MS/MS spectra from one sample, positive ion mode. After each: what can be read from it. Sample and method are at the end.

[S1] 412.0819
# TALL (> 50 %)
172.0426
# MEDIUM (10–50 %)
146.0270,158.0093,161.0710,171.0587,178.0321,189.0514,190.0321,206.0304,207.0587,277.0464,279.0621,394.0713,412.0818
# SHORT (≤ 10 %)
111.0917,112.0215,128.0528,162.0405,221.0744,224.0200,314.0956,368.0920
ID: Likely formula C17H21N3O3S3 ([M+H]+, ion C17H22N3O3S3+). Class: Carboxylic acids and derivatives. Estimated probability 0.94. tR 4.8 min.
Structure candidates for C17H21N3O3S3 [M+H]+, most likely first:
  CN1C(C(=O)O)CSC1C1CSC(C2CSC(c3ccccc3O)=N2)N1 (in silico) 0.05
  CC1(C(=O)O)CSC(C2CSC(C3CSC(c4ccccc4O)=N3)N2)N1 (in silico) 0.05
  other 0.90
Assigned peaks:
  412.0818 C17H22N3O3S3+ (precursor)
  394.0713 C17H20N3O2S3+
  368.0920 C16H22N3OS3+
  314.0956 C16H16N3O2S+
  279.0621 C13H15N2OS2+
  277.0464 C13H13N2OS2+
  224.0200 C10H10NOS2+
  221.0744 C11H13N2OS+
  207.0587 C10H11N2OS+
  206.0304 C7H12NO2S2+
  190.0321 C10H8NOS+
  189.0514 C7H13N2S2+
  178.0321 C9H8NOS+
  172.0426 C7H10NO2S+
  171.0587 C7H11N2OS+
  162.0405 C6H12NS2+
  161.0710 C9H9N2O+
  158.0093 C6H8NS2+
  146.0270 C5H8NO2S+
  128.0528 C6H10NS+
  112.0215 C5H6NS+
  111.0917 C6H11N2+

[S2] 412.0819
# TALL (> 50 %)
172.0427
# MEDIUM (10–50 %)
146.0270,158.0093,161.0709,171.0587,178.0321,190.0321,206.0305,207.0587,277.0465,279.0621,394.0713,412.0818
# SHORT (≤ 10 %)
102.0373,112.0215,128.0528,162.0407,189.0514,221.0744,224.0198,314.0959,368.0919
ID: Likely formula C17H21N3O3S3 ([M+H]+, ion C17H22N3O3S3+). Class: Carboxylic acids and derivatives. Estimated probability 0.94. tR 4.8 min.
Structure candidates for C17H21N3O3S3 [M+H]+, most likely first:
  CN1C(C(=O)O)CSC1C1CSC(C2CSC(c3ccccc3O)=N2)N1 (in silico) 0.05
  CC1(C(=O)O)CSC(C2CSC(C3CSC(c4ccccc4O)=N3)N2)N1 (in silico) 0.05
  other 0.90
Assigned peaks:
  412.0818 C17H22N3O3S3+ (precursor)
  394.0713 C17H20N3O2S3+
  368.0919 C16H22N3OS3+
  314.0959 C16H16N3O2S+
  279.0621 C13H15N2OS2+
  277.0465 C13H13N2OS2+
  224.0198 C10H10NOS2+
  221.0744 C11H13N2OS+
  207.0587 C10H11N2OS+
  206.0305 C7H12NO2S2+
  190.0321 C10H8NOS+
  189.0514 C7H13N2S2+
  178.0321 C9H8NOS+
  172.0427 C7H10NO2S+
  171.0587 C7H11N2OS+
  162.0407 C6H12NS2+
  161.0709 C9H9N2O+
  158.0093 C6H8NS2+
  146.0270 C5H8NO2S+
  128.0528 C6H10NS+
  112.0215 C5H6NS+
  102.0373 C4H8NS+

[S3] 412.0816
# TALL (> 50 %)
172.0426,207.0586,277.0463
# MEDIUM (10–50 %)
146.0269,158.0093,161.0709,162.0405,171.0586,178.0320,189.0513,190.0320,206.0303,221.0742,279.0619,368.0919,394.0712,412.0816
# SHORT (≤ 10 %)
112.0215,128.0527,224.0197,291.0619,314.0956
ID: Likely formula C17H21N3O3S3 ([M+H]+, ion C17H22N3O3S3+). Class: Carboxylic acids and derivatives. Estimated probability 0.94. tR 5.0 min.
Structure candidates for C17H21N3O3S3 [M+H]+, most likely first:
  CN1C(C(=O)O)CSC1C1CSC(C2CSC(c3ccccc3O)=N2)N1 (in silico) 0.05
  CC1(C(=O)O)CSC(C2CSC(C3CSC(c4ccccc4O)=N3)N2)N1 (in silico) 0.05
  other 0.90
Assigned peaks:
  412.0816 C17H22N3O3S3+ (precursor)
  394.0712 C17H20N3O2S3+
  368.0919 C16H22N3OS3+
  314.0956 C16H16N3O2S+
  291.0619 C14H15N2OS2+
  279.0619 C13H15N2OS2+
  277.0463 C13H13N2OS2+
  224.0197 C10H10NOS2+
  221.0742 C11H13N2OS+
  207.0586 C10H11N2OS+
  206.0303 C7H12NO2S2+
  190.0320 C10H8NOS+
  189.0513 C7H13N2S2+
  178.0320 C9H8NOS+
  172.0426 C7H10NO2S+
  171.0586 C7H11N2OS+
  162.0405 C6H12NS2+
  161.0709 C9H9N2O+
  158.0093 C6H8NS2+
  146.0269 C5H8NO2S+
  128.0527 C6H10NS+
  112.0215 C5H6NS+

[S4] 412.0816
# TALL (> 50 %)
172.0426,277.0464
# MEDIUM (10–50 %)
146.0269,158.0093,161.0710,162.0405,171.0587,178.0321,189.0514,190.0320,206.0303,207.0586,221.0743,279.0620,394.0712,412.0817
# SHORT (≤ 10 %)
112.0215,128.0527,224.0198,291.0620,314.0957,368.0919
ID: Likely formula C17H21N3O3S3 ([M+H]+, ion C17H22N3O3S3+). Class: Carboxylic acids and derivatives. Estimated probability 0.94. tR 5.1 min.
Structure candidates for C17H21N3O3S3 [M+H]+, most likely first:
  CN1C(C(=O)O)CSC1C1CSC(C2CSC(c3ccccc3O)=N2)N1 (in silico) 0.05
  CC1(C(=O)O)CSC(C2CSC(C3CSC(c4ccccc4O)=N3)N2)N1 (in silico) 0.05
  other 0.90
Assigned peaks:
  412.0817 C17H22N3O3S3+ (precursor)
  394.0712 C17H20N3O2S3+
  368.0919 C16H22N3OS3+
  314.0957 C16H16N3O2S+
  291.0620 C14H15N2OS2+
  279.0620 C13H15N2OS2+
  277.0464 C13H13N2OS2+
  224.0198 C10H10NOS2+
  221.0743 C11H13N2OS+
  207.0586 C10H11N2OS+
  206.0303 C7H12NO2S2+
  190.0320 C10H8NOS+
  189.0514 C7H13N2S2+
  178.0321 C9H8NOS+
  172.0426 C7H10NO2S+
  171.0587 C7H11N2OS+
  162.0405 C6H12NS2+
  161.0710 C9H9N2O+
  158.0093 C6H8NS2+
  146.0269 C5H8NO2S+
  128.0527 C6H10NS+
  112.0215 C5H6NS+

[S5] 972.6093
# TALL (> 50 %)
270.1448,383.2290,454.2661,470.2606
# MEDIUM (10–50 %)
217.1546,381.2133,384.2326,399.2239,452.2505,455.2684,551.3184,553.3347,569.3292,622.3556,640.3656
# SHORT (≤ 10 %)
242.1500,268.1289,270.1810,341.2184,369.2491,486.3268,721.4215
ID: Not annotated. tR 5.2 min.

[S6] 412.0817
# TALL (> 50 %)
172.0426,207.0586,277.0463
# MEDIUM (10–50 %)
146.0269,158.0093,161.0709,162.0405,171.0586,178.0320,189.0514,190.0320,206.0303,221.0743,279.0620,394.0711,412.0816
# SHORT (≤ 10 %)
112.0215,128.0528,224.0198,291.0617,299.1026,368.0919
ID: Likely formula C17H21N3O3S3 ([M+H]+, ion C17H22N3O3S3+). Class: Carboxylic acids and derivatives. Estimated probability 0.94. tR 5.2 min.
Structure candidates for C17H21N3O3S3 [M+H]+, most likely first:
  CN1C(C(=O)O)CSC1C1CSC(C2CSC(c3ccccc3O)=N2)N1 (in silico) 0.05
  CC1(C(=O)O)CSC(C2CSC(C3CSC(c4ccccc4O)=N3)N2)N1 (in silico) 0.05
  other 0.90
Assigned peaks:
  412.0816 C17H22N3O3S3+ (precursor)
  394.0711 C17H20N3O2S3+
  368.0919 C16H22N3OS3+
  291.0617 C14H15N2OS2+
  279.0620 C13H15N2OS2+
  277.0463 C13H13N2OS2+
  224.0198 C10H10NOS2+
  221.0743 C11H13N2OS+
  207.0586 C10H11N2OS+
  206.0303 C7H12NO2S2+
  190.0320 C10H8NOS+
  189.0514 C7H13N2S2+
  178.0320 C9H8NOS+
  172.0426 C7H10NO2S+
  171.0586 C7H11N2OS+
  162.0405 C6H12NS2+
  161.0709 C9H9N2O+
  158.0093 C6H8NS2+
  146.0269 C5H8NO2S+
  128.0528 C6H10NS+
  112.0215 C5H6NS+

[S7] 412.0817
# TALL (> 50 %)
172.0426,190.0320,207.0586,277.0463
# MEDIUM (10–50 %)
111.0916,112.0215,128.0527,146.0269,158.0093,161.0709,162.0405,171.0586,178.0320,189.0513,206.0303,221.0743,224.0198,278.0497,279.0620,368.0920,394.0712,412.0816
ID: Likely formula C17H21N3O3S3 ([M+H]+, ion C17H22N3O3S3+). Class: Carboxylic acids and derivatives. Estimated probability 0.94. tR 5.3 min.
Structure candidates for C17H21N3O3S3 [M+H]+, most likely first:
  CN1C(C(=O)O)CSC1C1CSC(C2CSC(c3ccccc3O)=N2)N1 (in silico) 0.05
  CC1(C(=O)O)CSC(C2CSC(C3CSC(c4ccccc4O)=N3)N2)N1 (in silico) 0.05
  other 0.90
Assigned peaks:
  412.0816 C17H22N3O3S3+ (precursor)
  394.0712 C17H20N3O2S3+
  368.0920 C16H22N3OS3+
  279.0620 C13H15N2OS2+
  277.0463 C13H13N2OS2+
  224.0198 C10H10NOS2+
  221.0743 C11H13N2OS+
  207.0586 C10H11N2OS+
  206.0303 C7H12NO2S2+
  190.0320 C10H8NOS+
  189.0513 C7H13N2S2+
  178.0320 C9H8NOS+
  172.0426 C7H10NO2S+
  171.0586 C7H11N2OS+
  162.0405 C6H12NS2+
  161.0709 C9H9N2O+
  158.0093 C6H8NS2+
  146.0269 C5H8NO2S+
  128.0527 C6H10NS+
  112.0215 C5H6NS+
  111.0916 C6H11N2+

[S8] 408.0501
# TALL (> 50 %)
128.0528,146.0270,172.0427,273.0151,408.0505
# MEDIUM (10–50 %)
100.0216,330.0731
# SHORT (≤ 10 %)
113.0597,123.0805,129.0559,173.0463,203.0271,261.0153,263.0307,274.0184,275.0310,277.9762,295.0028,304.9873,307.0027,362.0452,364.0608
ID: The ion is best explained as C16H14N3O8S+. tR 5.3 min.
Assigned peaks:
  408.0505 C16H14N3O8S+ (precursor)
  364.0608 C15H14N3O6S+
  362.0452 C15H12N3O6S+
  330.0731 C15H12N3O6+
  307.0027 C12H7N2O6S+
  263.0307 C11H7N2O6+
  146.0270 C5H8NO2S+
  100.0216 C4H6NS+

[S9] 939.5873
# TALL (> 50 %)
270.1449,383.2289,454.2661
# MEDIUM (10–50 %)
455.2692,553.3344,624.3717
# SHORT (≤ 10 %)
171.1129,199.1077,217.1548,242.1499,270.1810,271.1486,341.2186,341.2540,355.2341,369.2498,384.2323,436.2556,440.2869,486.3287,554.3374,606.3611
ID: No annotation. tR 5.4 min.

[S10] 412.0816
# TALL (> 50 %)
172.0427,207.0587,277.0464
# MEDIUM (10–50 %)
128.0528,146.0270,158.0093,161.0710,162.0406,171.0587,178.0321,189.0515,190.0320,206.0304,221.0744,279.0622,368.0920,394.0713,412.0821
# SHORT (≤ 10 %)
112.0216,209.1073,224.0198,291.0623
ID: Likely formula C17H21N3O3S3 ([M+H]+, ion C17H22N3O3S3+). Class: Carboxylic acids and derivatives. Estimated probability 0.94. tR 5.5 min.
Structure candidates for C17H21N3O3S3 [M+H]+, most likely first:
  CN1C(C(=O)O)CSC1C1CSC(C2CSC(c3ccccc3O)=N2)N1 (in silico) 0.05
  CC1(C(=O)O)CSC(C2CSC(C3CSC(c4ccccc4O)=N3)N2)N1 (in silico) 0.05
  other 0.90
Assigned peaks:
  412.0821 C17H22N3O3S3+ (precursor)
  394.0713 C17H20N3O2S3+
  368.0920 C16H22N3OS3+
  291.0623 C14H15N2OS2+
  279.0622 C13H15N2OS2+
  277.0464 C13H13N2OS2+
  224.0198 C10H10NOS2+
  221.0744 C11H13N2OS+
  209.1073 C14H13N2+
  207.0587 C10H11N2OS+
  206.0304 C7H12NO2S2+
  190.0320 C10H8NOS+
  189.0515 C7H13N2S2+
  178.0321 C9H8NOS+
  172.0427 C7H10NO2S+
  171.0587 C7H11N2OS+
  162.0406 C6H12NS2+
  161.0710 C9H9N2O+
  158.0093 C6H8NS2+
  146.0270 C5H8NO2S+
  128.0528 C6H10NS+
  112.0216 C5H6NS+

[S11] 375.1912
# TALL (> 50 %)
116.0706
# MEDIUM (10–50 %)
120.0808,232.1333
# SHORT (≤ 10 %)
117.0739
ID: Likely formula C20H26N2O5 ([M+H]+, ion C20H27N2O5+). Class: Carboxylic acids and derivatives. Estimated probability 0.96. tR 5.5 min.
Structure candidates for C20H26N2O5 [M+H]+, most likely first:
  CC(C)CC(=O)C(=O)NC(Cc1ccccc1)C(=O)N1CCCC1C(=O)O (in silico) 0.11
  CCC(C)C(=O)C(=O)NC(Cc1ccccc1)C(=O)N1CCCC1C(=O)O (in silico) 0.08
  other 0.81
Assigned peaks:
  232.1333 C14H18NO2+
  120.0808 C8H10N+
  116.0706 C5H10NO2+

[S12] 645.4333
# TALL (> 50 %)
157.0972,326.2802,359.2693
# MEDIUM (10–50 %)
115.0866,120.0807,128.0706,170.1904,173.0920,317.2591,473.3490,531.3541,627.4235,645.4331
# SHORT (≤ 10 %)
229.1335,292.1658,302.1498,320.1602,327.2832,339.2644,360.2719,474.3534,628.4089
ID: Likely formula C34H56N6O6 ([M+H]+, ion C34H57N6O6+). Class: Carboxylic acids and derivatives. Estimated probability 0.99. tR 5.6 min.
Assigned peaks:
  645.4331 C34H57N6O6+ (precursor)
  628.4089 C34H54N5O6+
  627.4235 C34H55N6O5+
  531.3541 C29H47N4O5+
  473.3490 C27H45N4O3+
  359.2693 C22H35N2O2+
  339.2644 C19H35N2O3+
  326.2802 C18H36N3O2+
  320.1602 C16H22N3O4+
  317.2591 C20H33N2O+
  302.1498 C16H20N3O3+
  292.1658 C15H22N3O3+
  229.1335 C14H17N2O+
  173.0920 C7H13N2O3+
  170.1904 C11H24N+
  157.0972 C7H13N2O2+
  128.0706 C6H10NO2+
  120.0807 C8H10N+
  115.0866 C5H11N2O+

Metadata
Organism: Brevibacillus sp. BC25
MS platform: Q Exactive
Preparation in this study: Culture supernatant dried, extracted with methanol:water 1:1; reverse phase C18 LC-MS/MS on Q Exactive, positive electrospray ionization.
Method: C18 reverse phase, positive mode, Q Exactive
Medium: R2A
Extract: methanol-water (1:1)
Material: culture supernatant
Strain: Brevibacillus sp. BC25
Title: Populus trees 153 microbial isolates
Keywords: Populus tree, Plant-microbiome
